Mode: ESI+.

dict(Id="S1", PrecursorMz=199.1077, ChargeState="1+", mz=[199.107, 182.081, 181.097, 181.072, 171.088, 163.087, 158.101, 157.097, 157.072, 154.086, 141.074, 140.070, 139.086, 129.066, 101.071, 100.075, 74.096], rel=[18.8, 12.5, 4.2, 5.6, 3.1, 3.1, 4.4, 63.6, 2.6, 4.3, 8.1, 100.0, 16.8, 4.0, 3.1, 3.1, 5.1], ann=["C9H15N2O3+ (precursor)", "C9H12NO3+ loss of NH3", "C9H13N2O2+ loss of H2O", "", "", "", "", "C7H13N2O2+ loss of C2H2O", "", "C8H12NO2+ loss of CH3NO", "", "C7H10NO2+ loss of C2H5NO", "C7H11N2O+ loss of C2H4O2", "C5H9N2O2+ loss of C4H6O", "", "", "C4H12N+"])
Call: Likely formula C9H14N2O3 ([M+H]+, ion C9H15N2O3+). Confidence 0.86. tR 3.2 min. Collision energy 35.

dict(Id="S2", PrecursorMz=154.0499, ChargeState="1+", mz=[154.050, 136.039, 127.075, 126.055, 110.060, 109.065, 108.044, 81.070], rel=[100.0, 4.7, 1.7, 1.0, 1.0, 0.5, 0.8, 0.7], ann=["C7H8NO3+ (precursor)", "C7H6NO2+ loss of H2O", "", "C6H8NO2+ loss of CO", "C6H8NO+ loss of CO2", "", "C6H6NO+ loss of CH2O2", ""])
Call: Likely formula C7H7NO3 ([M+H]+, ion C7H8NO3+). Confidence 0.99. tR 3.2 min. Collision energy 35.
Chance of each structure for C7H7NO3 [M+H]+: 5-Aminosalicylic acid, Nc1ccc(O)c(C(=O)O)c1, p=22% | 3-amino-4-hydroxybenzoic acid, Nc1cc(C(=O)O)ccc1O, p=8% | not listed, p=70%

dict(Id="S3", PrecursorMz=217.1182, ChargeState="1+", mz=[199.108, 176.111, 175.108, 172.097, 171.113, 159.085, 158.081, 157.097, 148.080, 147.076, 145.076, 131.053, 130.050, 129.102, 129.066, 112.076, 112.039, 111.092, 105.066, 101.071, 100.039, 88.076, 88.039, 83.060, 71.049, 70.065, 59.060], rel=[2.2, 3.0, 45.3, 2.2, 7.3, 3.4, 49.2, 18.2, 5.6, 80.8, 2.3, 4.8, 100.0, 24.4, 38.2, 11.2, 5.9, 2.8, 12.3, 26.3, 9.5, 10.4, 10.6, 10.2, 17.2, 4.6, 5.9], ann=["", "", "C7H15N2O3+ loss of C2H2O", "", "C8H15N2O2+ loss of CH2O2", "", "C7H12NO3+ loss of C2H5NO", "C7H13N2O2+ loss of C2H4O2", "", "C5H11N2O3+ loss of C4H6O", "", "", "C5H8NO3+ loss of C4H9NO", "C6H13N2O+ loss of C3H4O3", "C5H9N2O2+ loss of C4H8O2", "C6H10NO+", "C5H6NO2+", "", "C3H9N2O2+", "C4H9N2O+", "C4H6NO2+", "C4H10NO+", "C3H6NO2+", "C4H7N2+", "C4H7O+", "C4H8N+", "C2H7N2+"])
Call: Likely formula C9H16N2O4 ([M+H]+, ion C9H17N2O4+). Class: Carboxylic acids and derivatives. Confidence 1.00. tR 3.2 min. Collision energy 35.

dict(Id="S4", PrecursorMz=217.1183, ChargeState="1+", mz=[199.108, 176.111, 175.108, 171.113, 159.084, 158.081, 157.097, 148.080, 147.076, 131.053, 130.050, 129.102, 129.066, 112.076, 112.039, 111.092, 105.066, 101.071, 100.039, 88.076, 88.039, 84.044, 83.060, 71.049, 70.065, 59.060], rel=[2.9, 4.1, 41.8, 9.5, 4.3, 53.6, 20.3, 5.2, 100.0, 5.2, 99.2, 28.3, 46.0, 5.7, 6.0, 3.9, 12.7, 33.0, 9.7, 9.9, 11.4, 3.9, 10.8, 20.7, 4.2, 7.7], ann=["", "", "C7H15N2O3+ loss of C2H2O", "C8H15N2O2+ loss of CH2O2", "", "C7H12NO3+ loss of C2H5NO", "C7H13N2O2+ loss of C2H4O2", "", "C5H11N2O3+ loss of C4H6O", "", "C5H8NO3+ loss of C4H9NO", "C6H13N2O+ loss of C3H4O3", "C5H9N2O2+ loss of C4H8O2", "C6H10NO+", "C5H6NO2+", "", "C3H9N2O2+", "C4H9N2O+", "C4H6NO2+", "C4H10NO+", "C3H6NO2+", "", "C4H7N2+", "C4H7O+", "C4H8N+", "C2H7N2+"])
Call: Likely formula C9H16N2O4 ([M+H]+, ion C9H17N2O4+). Class: Carboxylic acids and derivatives. Confidence 1.00. tR 3.2 min. Collision energy 35.

dict(Id="S5", PrecursorMz=271.0745, ChargeState="1+", mz=[271.075, 254.048, 225.069, 209.046, 208.043, 183.031, 182.027, 166.032, 141.020, 140.016], rel=[2.3, 2.5, 3.4, 6.1, 50.7, 8.8, 86.9, 7.5, 5.1, 100.0], ann=["C11H15N2O4S+ (precursor)", "", "", "", "C10H10NO2S+ loss of CH5NO2", "", "C8H8NO2S+ loss of C3H7NO2", "C8H8NOS+", "", "C6H6NOS+"])
Call: The ion is C11H15N2O4S+. Class: Carboxylic acids and derivatives. Confidence 1.00. tR 3.2 min. Collision energy 35.

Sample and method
Mass spectrometer: Thermo Orbitrap Exploris 480
Run type: pooled QC
This injection: chromatography: Reversed phase; ACQUITY UPLC HSS C18 (100 x 2.1mm,1.8um); material: Urine
Title: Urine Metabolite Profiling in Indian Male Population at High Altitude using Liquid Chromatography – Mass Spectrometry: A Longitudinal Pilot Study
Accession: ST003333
